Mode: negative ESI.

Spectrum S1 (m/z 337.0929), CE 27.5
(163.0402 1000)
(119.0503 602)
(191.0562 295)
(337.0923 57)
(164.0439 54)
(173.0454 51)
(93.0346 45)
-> Level 2: 1,3,4-trihydroxy-5-[(E)-3-(4-hydroxyphenyl)prop-2-enoyl]oxycyclohexane-1-carboxylic acid | C16H18O8 | [M-H]- | O=C(C=Cc1ccc(O)cc1)OC1CC(O)(C(=O)O)CC(O)C1O.
Peaks:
- 337.0923 C16H17O8- (precursor)
- 191.0562 C7H11O6- quinate
- 173.0454 C7H9O5- (piece *C1CC(O)(C(=O)O)CC(O)C1O)
- 163.0402 C9H7O3- coumarate
- 119.0503 C8H7O- (piece *C=Cc1ccc(O)cc1)
- 93.0346 C6H5O- (piece *c1ccc(O)cc1)

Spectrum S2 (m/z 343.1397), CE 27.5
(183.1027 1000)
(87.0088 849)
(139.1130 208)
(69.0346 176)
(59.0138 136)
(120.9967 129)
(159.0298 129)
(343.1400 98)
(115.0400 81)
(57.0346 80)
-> C16H23O8-; most likely C16H24O8 as [M-H]-. No structure assigned. (p = 0.99).
Peaks:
- 343.1400 C16H23O8- (precursor)
- 183.1027 C10H15O3-
- 159.0298 C6H7O5-
- 139.1130 C9H15O-
- 115.0400 C5H7O3-
- 87.0088 C3H3O3-
- 69.0346 C4H5O-
- 59.0138 C2H3O2-
- 57.0346 C3H5O-

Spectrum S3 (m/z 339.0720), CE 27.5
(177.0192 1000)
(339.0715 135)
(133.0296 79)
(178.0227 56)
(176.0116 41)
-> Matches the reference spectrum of Esculin. Formula C15H16O9, ion [M-H]-, structure O=c1ccc2cc(OC3OC(CO)C(O)C(O)C3O)c(O)cc2o1. Alternative with the same formula: Cichoriin (O=c1ccc2cc(O)c(OC3OC(CO)C(O)C(O)C3O)cc2o1).
Peaks:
- 339.0715 C15H15O9- (precursor)
- 177.0192 C9H5O4-
- 133.0296 C8H5O2-

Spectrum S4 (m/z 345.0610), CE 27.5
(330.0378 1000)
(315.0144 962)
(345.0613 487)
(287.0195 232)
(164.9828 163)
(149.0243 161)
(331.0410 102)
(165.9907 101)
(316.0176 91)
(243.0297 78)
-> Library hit: Axillarin; C17H14O8; [M-H]-; COc1c(O)cc2oc(-c3ccc(O)c(O)c3)c(OC)c(=O)c2c1O. A positional isomer or stereoisomer could give the same spectrum.
Peaks:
- 345.0613 C17H13O8- (precursor)
- 243.0297 C13H7O5-
- 149.0243 C8H5O3-

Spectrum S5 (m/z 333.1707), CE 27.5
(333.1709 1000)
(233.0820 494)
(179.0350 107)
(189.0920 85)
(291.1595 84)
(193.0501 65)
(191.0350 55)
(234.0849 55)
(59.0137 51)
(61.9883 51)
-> Ion formula C19H25O5-; adduct and structure open. (p = 1.00).
Peaks:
- 333.1709 C19H25O5- (precursor)
- 233.0820 C13H13O4-
- 191.0350 C10H7O4-
- 189.0920 C12H13O2-
- 179.0350 C9H7O4-
- 59.0137 C2H3O2-

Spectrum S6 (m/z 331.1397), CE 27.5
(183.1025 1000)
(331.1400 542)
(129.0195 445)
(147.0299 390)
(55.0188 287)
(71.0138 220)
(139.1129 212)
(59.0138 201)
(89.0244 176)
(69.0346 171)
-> Ion formula C15H23O8-; adduct and structure open. (p = 0.94).
Peaks:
- 331.1400 C15H23O8- (precursor)
- 183.1025 C10H15O3-
- 147.0299 C5H7O5-
- 139.1129 C9H15O-
- 129.0195 C5H5O4-
- 89.0244 C3H5O3-
- 71.0138 C3H3O2-
- 69.0346 C4H5O-
- 59.0138 C2H3O2-
- 55.0188 C3H3O-

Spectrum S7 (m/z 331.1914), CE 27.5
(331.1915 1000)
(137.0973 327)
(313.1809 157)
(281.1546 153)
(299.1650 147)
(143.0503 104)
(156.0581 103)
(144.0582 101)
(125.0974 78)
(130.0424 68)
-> C20H27O4-; most likely C20H28O4 as [M-H]-. No structure assigned. (p = 0.99).
Peaks:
- 331.1915 C20H27O4- (precursor)
- 313.1809 C20H25O3- (H2O lost)
- 299.1650 C19H23O3- (CH4O lost)
- 281.1546 C19H21O2- (CH6O2 lost)
- 156.0581 C11H8O-•
- 144.0582 C10H8O-•
- 143.0503 C10H7O-
- 137.0973 C9H13O-
- 130.0424 C9H6O-•
- 125.0974 C8H13O-

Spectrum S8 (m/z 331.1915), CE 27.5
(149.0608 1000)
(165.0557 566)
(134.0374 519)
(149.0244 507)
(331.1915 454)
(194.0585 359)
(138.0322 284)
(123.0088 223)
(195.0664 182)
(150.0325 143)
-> C20H27O4-; most likely C20H28O4 as [M-H]-. No structure assigned. (p = 0.99).
Peaks:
- 331.1915 C20H27O4- (precursor)
- 195.0664 C10H11O4-
- 194.0585 C10H10O4-•
- 165.0557 C9H9O3-
- 150.0325 C8H6O3-•
- 149.0608 C9H9O2-
- 149.0244 C8H5O3-
- 138.0322 C7H6O3-•
- 134.0374 C8H6O2-•
Possible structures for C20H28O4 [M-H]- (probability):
- COc1cc(CCC(=O)O)ccc1OCC=C(C)CCC=C(C)C (in silico), p=20%
- none of these, p=80%

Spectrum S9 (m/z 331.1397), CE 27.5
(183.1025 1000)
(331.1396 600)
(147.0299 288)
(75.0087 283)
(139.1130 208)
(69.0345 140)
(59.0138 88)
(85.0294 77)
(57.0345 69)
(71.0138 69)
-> Ion formula C15H23O8-; adduct and structure open. (p = 1.00).
Peaks:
- 331.1396 C15H23O8- (precursor)
- 183.1025 C10H15O3-
- 147.0299 C5H7O5-
- 139.1130 C9H15O-
- 85.0294 C4H5O2-
- 75.0087 C2H3O3-
- 71.0138 C3H3O2-
- 69.0345 C4H5O-
- 59.0138 C2H3O2-
- 57.0345 C3H5O-

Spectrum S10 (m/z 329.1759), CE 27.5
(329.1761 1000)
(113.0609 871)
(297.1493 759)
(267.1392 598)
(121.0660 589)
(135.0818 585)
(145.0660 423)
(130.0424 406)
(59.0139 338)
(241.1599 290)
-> Ion formula C20H25O4-; adduct and structure open. (p = 0.99).
Peaks:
- 329.1761 C20H25O4- (precursor)
- 297.1493 C19H21O3- (CH4O lost)
- 267.1392 C18H19O2- (C2H6O2 lost)
- 241.1599 C17H21O- (C3H4O3 lost)
- 145.0660 C10H9O-
- 135.0818 C9H11O-
- 130.0424 C9H6O-•
- 121.0660 C8H9O-
- 113.0609 C6H9O2-
- 59.0139 C2H3O2-

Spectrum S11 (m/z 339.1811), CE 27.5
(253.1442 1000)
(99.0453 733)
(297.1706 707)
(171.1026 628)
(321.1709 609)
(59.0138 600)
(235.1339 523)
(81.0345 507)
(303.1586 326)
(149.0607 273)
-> Ion formula C18H27O6-; adduct and structure open. (p = 1.00).
Peaks:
- 321.1709 C18H25O5- (H2O lost)
- 297.1706 C16H25O5- (C2H2O lost)
- 253.1442 C14H21O4- (C4H6O2 lost)
- 235.1339 C14H19O3-
- 171.1026 C9H15O3-
- 149.0607 C9H9O2-
- 99.0453 C5H7O2-
- 81.0345 C5H5O-
- 59.0138 C2H3O2-

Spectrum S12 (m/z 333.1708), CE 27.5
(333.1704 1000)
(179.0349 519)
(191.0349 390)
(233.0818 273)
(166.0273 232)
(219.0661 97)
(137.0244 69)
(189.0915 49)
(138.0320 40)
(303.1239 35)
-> Ion formula C19H25O5-; adduct and structure open. (p = 1.00).
Peaks:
- 333.1704 C19H25O5- (precursor)
- 303.1239 C17H19O5- (C2H6 lost)
- 233.0818 C13H13O4-
- 219.0661 C12H11O4-
- 191.0349 C10H7O4-
- 179.0349 C9H7O4-
- 166.0273 C8H6O4-•
- 137.0244 C7H5O3-

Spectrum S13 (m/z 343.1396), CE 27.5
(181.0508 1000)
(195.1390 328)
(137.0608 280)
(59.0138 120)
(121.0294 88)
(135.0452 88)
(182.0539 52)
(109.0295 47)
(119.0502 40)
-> Level 4: C16H24O8 | [M-H]-.
Peaks:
- 195.1390 C12H19O2-
- 181.0508 C9H9O4-
- 137.0608 C8H9O2-
- 135.0452 C8H7O2-
- 121.0294 C7H5O2-
- 119.0502 C8H7O-
- 109.0295 C6H5O2-
- 59.0138 C2H3O2-

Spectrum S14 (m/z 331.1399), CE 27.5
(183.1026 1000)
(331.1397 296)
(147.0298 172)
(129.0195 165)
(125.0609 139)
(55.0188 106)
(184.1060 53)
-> Ion formula C15H23O8-; adduct and structure open. (p = 0.98).
Peaks:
- 331.1397 C15H23O8- (precursor)
- 183.1026 C10H15O3-
- 147.0298 C5H7O5-
- 129.0195 C5H5O4-
- 125.0609 C7H9O2-
- 55.0188 C3H3O-

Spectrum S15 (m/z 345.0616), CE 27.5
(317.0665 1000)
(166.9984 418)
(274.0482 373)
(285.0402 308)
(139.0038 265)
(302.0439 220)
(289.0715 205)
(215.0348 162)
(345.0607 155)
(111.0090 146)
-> Ion formula C17H13O8-; adduct and structure open. (p = 1.00).
Peaks:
- 345.0607 C17H13O8- (precursor)
- 317.0665 C16H13O7- (CO lost)
- 302.0439 C15H10O7-•
- 289.0715 C15H13O6- (C2O2 lost)
- 285.0402 C15H9O6- (C2H4O2 lost)
- 274.0482 C14H10O6-•
- 215.0348 C12H7O4-
- 111.0090 C5H3O3-

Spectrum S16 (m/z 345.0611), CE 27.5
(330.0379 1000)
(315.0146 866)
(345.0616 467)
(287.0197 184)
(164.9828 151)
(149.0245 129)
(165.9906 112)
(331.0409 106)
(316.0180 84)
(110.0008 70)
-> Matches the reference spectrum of Axillarin. Formula C17H14O8, ion [M-H]-, structure COc1c(O)cc2oc(-c3ccc(O)c(O)c3)c(OC)c(=O)c2c1O. Alternative with the same formula: Limocitrin (COc1cc(-c2oc3c(OC)c(O)cc(O)c3c(=O)c2O)ccc1O).
Peaks:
- 345.0616 C17H13O8- (precursor)
- 330.0379 C16H10O8-•
- 149.0245 C8H5O3-

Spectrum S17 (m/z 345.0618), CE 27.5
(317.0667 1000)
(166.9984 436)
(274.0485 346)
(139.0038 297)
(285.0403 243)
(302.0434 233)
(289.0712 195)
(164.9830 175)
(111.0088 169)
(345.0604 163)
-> Ion formula C17H13O8-; adduct and structure open. (p = 1.00).
Peaks:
- 345.0604 C17H13O8- (precursor)
- 317.0667 C16H13O7- (CO lost)
- 302.0434 C15H10O7-•
- 285.0403 C15H9O6- (C2H4O2 lost)
- 274.0485 C14H10O6-•
- 111.0088 C5H3O3-

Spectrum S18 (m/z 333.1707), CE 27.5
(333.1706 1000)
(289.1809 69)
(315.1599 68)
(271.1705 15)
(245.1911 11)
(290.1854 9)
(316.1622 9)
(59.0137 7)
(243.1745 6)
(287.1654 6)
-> Ion formula C19H25O5-; adduct and structure open. (p = 0.99).
Peaks:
- 333.1706 C19H25O5- (precursor)
- 315.1599 C19H23O4- (H2O lost)
- 289.1809 C18H25O3- (CO2 lost)
- 287.1654 C18H23O3- (CH2O2 lost)
- 271.1705 C18H23O2- (CH2O3 lost)
- 245.1911 C17H25O- (C2O4 lost)
- 59.0137 C2H3O2-

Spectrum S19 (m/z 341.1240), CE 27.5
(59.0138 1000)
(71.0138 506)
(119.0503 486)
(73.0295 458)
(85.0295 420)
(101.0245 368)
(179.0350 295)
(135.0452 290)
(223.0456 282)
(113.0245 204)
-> Ion formula C16H21O8-; adduct and structure open. (p = 1.00).
Peaks:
- 223.0456 C7H11O8-
- 179.0350 C9H7O4-
- 135.0452 C8H7O2-
- 119.0503 C8H7O-
- 113.0245 C5H5O3-
- 101.0245 C4H5O3-
- 85.0295 C4H5O2-
- 73.0295 C3H5O2-
- 71.0138 C3H3O2-
- 59.0138 C2H3O2-

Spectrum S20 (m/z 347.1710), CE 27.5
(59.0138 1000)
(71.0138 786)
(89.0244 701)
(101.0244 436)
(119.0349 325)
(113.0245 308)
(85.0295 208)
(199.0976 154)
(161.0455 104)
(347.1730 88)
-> C16H27O8-; most likely C16H28O8 as [M-H]-. No structure assigned. (p = 0.95).
Peaks:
- 347.1730 C16H27O8- (precursor)
- 199.0976 C10H15O4-
- 161.0455 C6H9O5-
- 119.0349 C4H7O4-
- 113.0245 C5H5O3-
- 101.0244 C4H5O3-
- 89.0244 C3H5O3-
- 85.0295 C4H5O2-
- 71.0138 C3H3O2-
- 59.0138 C2H3O2-

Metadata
Organism listed for the study: Zanthoxylum armatum
Instrument: Q Exactive
Project: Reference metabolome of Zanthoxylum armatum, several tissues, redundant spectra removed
